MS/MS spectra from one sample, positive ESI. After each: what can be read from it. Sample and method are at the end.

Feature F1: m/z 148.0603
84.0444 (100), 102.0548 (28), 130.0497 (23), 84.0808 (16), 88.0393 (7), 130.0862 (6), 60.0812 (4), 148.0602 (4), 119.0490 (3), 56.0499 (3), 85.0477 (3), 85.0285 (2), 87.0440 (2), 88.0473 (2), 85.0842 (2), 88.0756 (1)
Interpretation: Neutral formula C5H9NO4 ([M+H]+); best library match glutamic acid, SMILES NC(CCC(=O)O)C(=O)O. Class: Carboxylic acids and derivatives. Eluted at 17 s.
Peak assignments: m/z 56.0499 C3H6N+ (loss of C2H4O4) | m/z 84.0444 C4H6NO+ (loss of CH2O2 + H2O) | m/z 85.0285 C4H5O2+ (loss of CH5NO2) | m/z 102.0548 C4H8NO2+ (loss of CH2O2) | m/z 130.0497 C5H8NO3+ (loss of H2O) | m/z 148.0602 precursor

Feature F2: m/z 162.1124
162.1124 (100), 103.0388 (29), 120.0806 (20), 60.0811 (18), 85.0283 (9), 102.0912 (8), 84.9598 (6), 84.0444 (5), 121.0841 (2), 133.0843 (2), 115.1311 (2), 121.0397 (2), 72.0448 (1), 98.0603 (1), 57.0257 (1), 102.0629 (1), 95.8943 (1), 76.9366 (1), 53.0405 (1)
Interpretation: The ion is C7H16NO3+. Confidence 1.00. Eluted at 29 s.
Peak assignments: m/z 60.0811 C3H10N+ (loss of C4H6O3) | m/z 72.0448 C3H6NO+ (loss of C4H10O2) | m/z 84.0444 C4H6NO+ (loss of C3H10O2) | m/z 85.0283 C4H5O2+ (loss of C3H11NO) | m/z 98.0603 C5H8NO+ (loss of C2H8O2) | m/z 102.0912 C5H12NO+ (loss of C2H4O2) | m/z 103.0388 C4H7O3+ (loss of C3H9N) | m/z 162.1124 precursor

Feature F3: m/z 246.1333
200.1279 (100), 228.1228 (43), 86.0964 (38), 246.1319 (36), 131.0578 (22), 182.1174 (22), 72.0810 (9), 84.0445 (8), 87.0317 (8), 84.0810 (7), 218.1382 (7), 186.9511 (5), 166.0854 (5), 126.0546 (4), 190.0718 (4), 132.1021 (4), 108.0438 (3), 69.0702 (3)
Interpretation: The ion is C11H20NO5+. Likely class: Carboxylic acids and derivatives. Confidence 1.00. Eluted at 34 s.
Peak assignments: m/z 72.0810 C4H10N+ (loss of C7H10O5) | m/z 84.0445 C4H6NO+ (loss of C7H14O4) | m/z 84.0810 C5H10N+ (loss of C6H10O5) | m/z 86.0964 C5H12N+ (loss of C6H8O5) | m/z 126.0546 C6H8NO2+ (loss of C5H12O3) | m/z 166.0854 C9H12NO2+ (loss of C2H8O3) | m/z 182.1174 C10H16NO2+ (loss of CH2O2 + H2O) | m/z 200.1279 C10H18NO3+ (loss of CH2O2) | m/z 218.1382 C10H20NO4+ (loss of CO) | m/z 228.1228 C11H18NO4+ (loss of H2O) | m/z 246.1319 precursor

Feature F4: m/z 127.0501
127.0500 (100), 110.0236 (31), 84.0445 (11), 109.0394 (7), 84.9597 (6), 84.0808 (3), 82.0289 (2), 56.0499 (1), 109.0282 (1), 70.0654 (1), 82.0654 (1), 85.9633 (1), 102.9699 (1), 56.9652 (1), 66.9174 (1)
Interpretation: Putatively Thymine (C5H6N2O2, [M+H]+): Cc1cnc(O)nc1O. Eluted at 35 s.
Peak assignments: m/z 56.0499 C3H6N+ (loss of C2HNO2) | m/z 82.0289 C4H4NO+ (loss of CH3NO) | m/z 84.0445 C4H6NO+ (loss of HNCO) | m/z 109.0394 C5H5N2O+ (loss of H2O) | m/z 110.0236 C5H4NO2+ (loss of NH3) | m/z 127.0500 precursor

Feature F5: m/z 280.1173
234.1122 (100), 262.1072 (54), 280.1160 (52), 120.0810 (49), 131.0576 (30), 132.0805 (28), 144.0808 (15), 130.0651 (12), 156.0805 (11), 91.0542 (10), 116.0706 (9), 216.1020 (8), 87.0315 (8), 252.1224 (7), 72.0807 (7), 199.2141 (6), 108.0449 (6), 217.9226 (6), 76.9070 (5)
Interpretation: The ion is C14H18NO5+. Likely class: Carboxylic acids and derivatives. Confidence 0.99. Eluted at 41 s.
Peak assignments: m/z 72.0807 C4H10N+ | m/z 91.0542 C7H7+ (loss of C7H11NO5) | m/z 108.0449 C6H6NO+ (loss of C8H12O4) | m/z 116.0706 C5H10NO2+ (loss of C9H8O3) | m/z 120.0810 C8H10N+ (loss of C6H8O5) | m/z 130.0651 C9H8N+ (loss of C5H10O5) | m/z 132.0805 C9H10N+ (loss of C5H8O5) | m/z 144.0808 C10H10N+ (loss of C4H8O5) | m/z 156.0805 C11H10N+ (loss of C3H8O5) | m/z 216.1020 C13H14NO2+ (loss of CH2O2 + H2O) | m/z 234.1122 C13H16NO3+ (loss of CH2O2) | m/z 252.1224 C13H18NO4+ (loss of CO) | m/z 262.1072 C14H16NO4+ (loss of H2O) | m/z 280.1160 precursor
Chance of each structure for C14H19NO6 [M+H-H2O]+: 0.27 O=C(O)C(Cc1ccccc1)NCC(=O)C(O)C(O)CO | 0.11 O=C(O)C(Cc1ccccc1)NCC1(O)OCC(O)C1O | 0.62 other

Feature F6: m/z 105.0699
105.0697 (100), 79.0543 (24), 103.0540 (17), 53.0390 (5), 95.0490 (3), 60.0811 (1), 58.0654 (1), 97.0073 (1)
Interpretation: The ion is C8H9+. Confidence 1.00. Eluted at 49 s.
Peak assignments: m/z 53.0390 C4H5+ (loss of C4H4) | m/z 79.0543 C6H7+ (loss of C2H2) | m/z 105.0697 precursor

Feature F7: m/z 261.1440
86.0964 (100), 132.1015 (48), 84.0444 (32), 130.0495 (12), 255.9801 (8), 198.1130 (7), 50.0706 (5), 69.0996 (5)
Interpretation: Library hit: gamma-Glutamylleucine; C11H20N2O5; [M+H]+; CC(C)CC(NC(=O)CCC(N)C(=O)O)C(=O)O. Isomers are not excluded. Eluted at 52 s.
Peak assignments: m/z 84.0444 C4H6NO+ (loss of C7H15NO4) | m/z 86.0964 C5H12N+ (loss of C6H9NO5) | m/z 130.0495 C5H8NO3+ (loss of C6H13NO2) | m/z 132.1015 C6H14NO2+ (loss of C5H7NO3) | m/z 198.1130 C10H16NO3+ (loss of CH5NO2)

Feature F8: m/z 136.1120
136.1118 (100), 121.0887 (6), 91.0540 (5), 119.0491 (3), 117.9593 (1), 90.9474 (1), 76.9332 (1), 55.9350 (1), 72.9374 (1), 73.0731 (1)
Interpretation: The ion is C9H14N+. Confidence 1.00. Eluted at 54 s.
Peak assignments: m/z 91.0540 C7H7+ (loss of C2H7N) | m/z 121.0887 C8H11N+• | m/z 136.1118 precursor

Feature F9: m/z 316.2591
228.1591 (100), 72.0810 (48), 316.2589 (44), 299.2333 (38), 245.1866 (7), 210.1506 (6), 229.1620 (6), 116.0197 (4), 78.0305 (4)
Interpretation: Ion C16H34N3O3+, likely [M+H]+ of C16H33N3O3; structure open. Confidence 0.95. Eluted at 57 s.
Peak assignments: m/z 72.0810 C4H10N+ | m/z 228.1591 C12H22NO3+ (loss of C4H12N2) | m/z 245.1866 C12H25N2O3+ (loss of C4H9N) | m/z 299.2333 C16H31N2O3+ (loss of NH3) | m/z 316.2589 precursor
Chance of each structure for C16H33N3O3 [M+H]+: 0.14 NCCCCNCCCNC(=O)CCCCCCCC(=O)O (in silico) | 0.06 NCCCNCCCCNC(=O)CCCCCCCC(=O)O (in silico) | 0.80 other

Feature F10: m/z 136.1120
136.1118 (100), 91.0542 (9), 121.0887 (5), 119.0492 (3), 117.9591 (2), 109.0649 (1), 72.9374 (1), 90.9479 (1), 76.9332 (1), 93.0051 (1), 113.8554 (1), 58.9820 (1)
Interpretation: The ion is C9H14N+. Confidence 1.00. Eluted at 65 s.
Peak assignments: m/z 91.0542 C7H7+ (loss of C2H7N) | m/z 121.0887 C8H11N+• | m/z 136.1118 precursor

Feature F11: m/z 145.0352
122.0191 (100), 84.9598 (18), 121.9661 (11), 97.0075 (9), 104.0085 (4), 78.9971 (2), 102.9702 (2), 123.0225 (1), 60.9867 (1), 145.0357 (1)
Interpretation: Unassigned. Eluted at 106 s.

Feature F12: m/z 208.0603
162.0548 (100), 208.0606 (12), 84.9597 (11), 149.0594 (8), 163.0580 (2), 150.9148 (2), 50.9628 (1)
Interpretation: Ion C10H10NO4+, likely [M+H]+ of C10H9NO4; structure open. Confidence 0.92. Eluted at 110 s.
Peak assignments: m/z 149.0594 C9H9O2+ (loss of CHNO2) | m/z 162.0548 C9H8NO2+ (loss of CH2O2) | m/z 208.0606 precursor

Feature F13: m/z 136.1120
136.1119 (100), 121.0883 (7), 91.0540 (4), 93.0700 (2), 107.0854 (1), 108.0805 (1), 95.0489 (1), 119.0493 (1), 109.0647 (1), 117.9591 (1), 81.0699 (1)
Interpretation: The ion is C9H14N+. Confidence 1.00. Eluted at 172 s.
Peak assignments: m/z 81.0699 C6H9+ (loss of C3H5N) | m/z 91.0540 C7H7+ (loss of C2H7N) | m/z 93.0700 C7H9+ (loss of C2H5N) | m/z 107.0854 C8H11+ (loss of CH3N) | m/z 108.0805 C7H10N+ (loss of C2H4) | m/z 121.0883 C8H11N+• | m/z 136.1119 precursor

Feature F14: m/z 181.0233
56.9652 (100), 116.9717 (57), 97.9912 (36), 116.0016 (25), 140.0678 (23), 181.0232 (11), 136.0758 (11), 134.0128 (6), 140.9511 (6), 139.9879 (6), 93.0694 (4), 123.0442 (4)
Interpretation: Unknown. Eluted at 180 s.

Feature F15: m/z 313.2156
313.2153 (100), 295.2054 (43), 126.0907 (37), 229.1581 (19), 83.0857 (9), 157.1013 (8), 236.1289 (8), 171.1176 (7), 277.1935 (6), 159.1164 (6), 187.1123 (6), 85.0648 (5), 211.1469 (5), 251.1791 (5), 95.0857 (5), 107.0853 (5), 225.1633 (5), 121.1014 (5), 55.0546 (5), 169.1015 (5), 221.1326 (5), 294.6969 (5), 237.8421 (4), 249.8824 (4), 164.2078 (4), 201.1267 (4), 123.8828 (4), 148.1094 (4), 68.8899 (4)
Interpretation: The ion is C21H29O2+. Confidence 1.00. Eluted at 201 s.
Peak assignments: m/z 55.0546 C4H7+ | m/z 83.0857 C6H11+ | m/z 85.0648 C5H9O+ | m/z 95.0857 C7H11+ | m/z 107.0853 C8H11+ | m/z 121.1014 C9H13+ (loss of C12H16O2) | m/z 157.1013 C12H13+ (loss of C9H16O2) | m/z 159.1164 C12H15+ (loss of C9H14O2) | m/z 169.1015 C13H13+ (loss of C8H16O2) | m/z 171.1176 C13H15+ (loss of C8H14O2) | m/z 187.1123 C13H15O+ (loss of C8H14O) | m/z 201.1267 C14H17O+ (loss of C7H12O) | m/z 225.1633 C17H21+ (loss of C4H8O2) | m/z 229.1581 C16H21O+ (loss of C5H8O) | m/z 251.1791 C19H23+ (loss of C2H6O2) | m/z 295.2054 C21H27O+ (loss of H2O) | m/z 313.2153 precursor

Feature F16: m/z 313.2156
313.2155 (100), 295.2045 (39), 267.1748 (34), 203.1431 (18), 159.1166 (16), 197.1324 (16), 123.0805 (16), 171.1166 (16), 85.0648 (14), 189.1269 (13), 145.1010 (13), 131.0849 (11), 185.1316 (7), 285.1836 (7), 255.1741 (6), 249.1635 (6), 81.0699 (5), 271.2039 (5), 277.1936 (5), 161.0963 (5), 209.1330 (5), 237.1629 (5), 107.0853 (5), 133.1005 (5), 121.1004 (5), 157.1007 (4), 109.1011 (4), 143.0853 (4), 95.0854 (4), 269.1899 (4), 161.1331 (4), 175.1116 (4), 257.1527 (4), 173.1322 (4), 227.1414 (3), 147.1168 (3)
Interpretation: The ion is C21H29O2+. Confidence 1.00. Eluted at 227 s.
Peak assignments: m/z 81.0699 C6H9+ | m/z 85.0648 C5H9O+ | m/z 95.0854 C7H11+ | m/z 107.0853 C8H11+ | m/z 109.1011 C8H13+ | m/z 121.1004 C9H13+ (loss of C12H16O2) | m/z 123.0805 C8H11O+ (loss of C13H18O) | m/z 131.0849 C10H11+ (loss of C11H18O2) | m/z 133.1005 C10H13+ (loss of C11H16O2) | m/z 143.0853 C11H11+ (loss of C10H18O2) | m/z 145.1010 C11H13+ (loss of C10H16O2) | m/z 147.1168 C11H15+ (loss of C10H14O2) | m/z 157.1007 C12H13+ (loss of C9H16O2) | m/z 159.1166 C12H15+ (loss of C9H14O2) | m/z 161.0963 C11H13O+ (loss of C10H16O) | m/z 161.1331 C12H17+ (loss of C9H12O2) | m/z 171.1166 C13H15+ (loss of C8H14O2) | m/z 173.1322 C13H17+ (loss of C8H12O2) | m/z 175.1116 C12H15O+ (loss of C9H14O) | m/z 185.1316 C14H17+ (loss of C7H12O2) | m/z 189.1269 C13H17O+ (loss of C8H12O) | m/z 197.1324 C15H17+ (loss of C6H12O2) | m/z 203.1431 C14H19O+ (loss of C7H10O) | m/z 209.1330 C16H17+ (loss of C5H12O2) | m/z 237.1629 C18H21+ (loss of C3H8O2) | m/z 249.1635 C19H21+ (loss of C2H8O2) | m/z 255.1741 C18H23O+ (loss of C3H6O) | m/z 257.1527 C17H21O2+ (loss of C4H8) | m/z 267.1748 C19H23O+ (loss of C2H6O) | m/z 269.1899 C19H25O+ (loss of C2H4O) | m/z 285.1836 C19H25O2+ (loss of C2H4) | m/z 295.2045 C21H27O+ (loss of H2O) | m/z 313.2155 precursor
Chance of each structure for C21H28O2 [M+H]+: 0.30 CC(=O)C1CCC2C3=CC=C4CC(O)CCC4(C)C3=CCC12C | 0.70 other

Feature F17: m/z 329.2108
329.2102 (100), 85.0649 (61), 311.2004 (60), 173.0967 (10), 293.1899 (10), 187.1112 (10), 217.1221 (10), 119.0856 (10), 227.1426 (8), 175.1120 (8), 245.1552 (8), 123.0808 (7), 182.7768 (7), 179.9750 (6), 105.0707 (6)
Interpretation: The ion is C21H29O3+. Likely class: Steroids and steroid derivatives. Confidence 1.00. Eluted at 229 s.
Peak assignments: m/z 85.0649 C5H9O+ | m/z 105.0707 C8H9+ | m/z 119.0856 C9H11+ | m/z 123.0808 C8H11O+ | m/z 173.0967 C12H13O+ (loss of C9H16O2) | m/z 175.1120 C12H15O+ (loss of C9H14O2) | m/z 187.1112 C13H15O+ (loss of C8H14O2) | m/z 217.1221 C14H17O2+ (loss of C7H12O) | m/z 227.1426 C16H19O+ (loss of C5H10O2) | m/z 293.1899 C21H25O+ (loss of 2 H2O) | m/z 311.2004 C21H27O2+ (loss of H2O) | m/z 329.2102 precursor

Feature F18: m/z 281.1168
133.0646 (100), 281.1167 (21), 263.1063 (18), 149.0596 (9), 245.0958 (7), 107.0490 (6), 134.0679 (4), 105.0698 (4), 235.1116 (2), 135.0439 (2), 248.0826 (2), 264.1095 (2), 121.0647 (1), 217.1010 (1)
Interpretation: The ion is C18H17O3+. Confidence 0.98. Eluted at 255 s.
Peak assignments: m/z 107.0490 C7H7O+ (loss of C11H10O2) | m/z 133.0646 C9H9O+ (loss of C9H8O2) | m/z 149.0596 C9H9O2+ (loss of C9H8O) | m/z 245.0958 C18H13O+ (loss of 2 H2O) | m/z 263.1063 C18H15O2+ (loss of H2O) | m/z 281.1167 precursor
Chance of each structure for C18H18O4 [M+H-H2O]+: 0.30 Enterolactone, O=C1OCC(Cc2cccc(O)c2)C1Cc1cccc(O)c1 | 0.70 other

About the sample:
Sample origin: Rattus norvegicus
Instrument: Q Exactive
Study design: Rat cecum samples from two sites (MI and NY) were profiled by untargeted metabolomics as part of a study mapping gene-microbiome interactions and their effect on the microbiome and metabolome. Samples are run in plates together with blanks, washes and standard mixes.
Sample metadata: extract: 50% MeOH; material: cecum; setting: site NY; method: C18 reverse phase, positive mode, Q Exactive
Data set: CMI - SEED - Cecum Metabolomics
Tags: rat, cecum, SEED, CMI
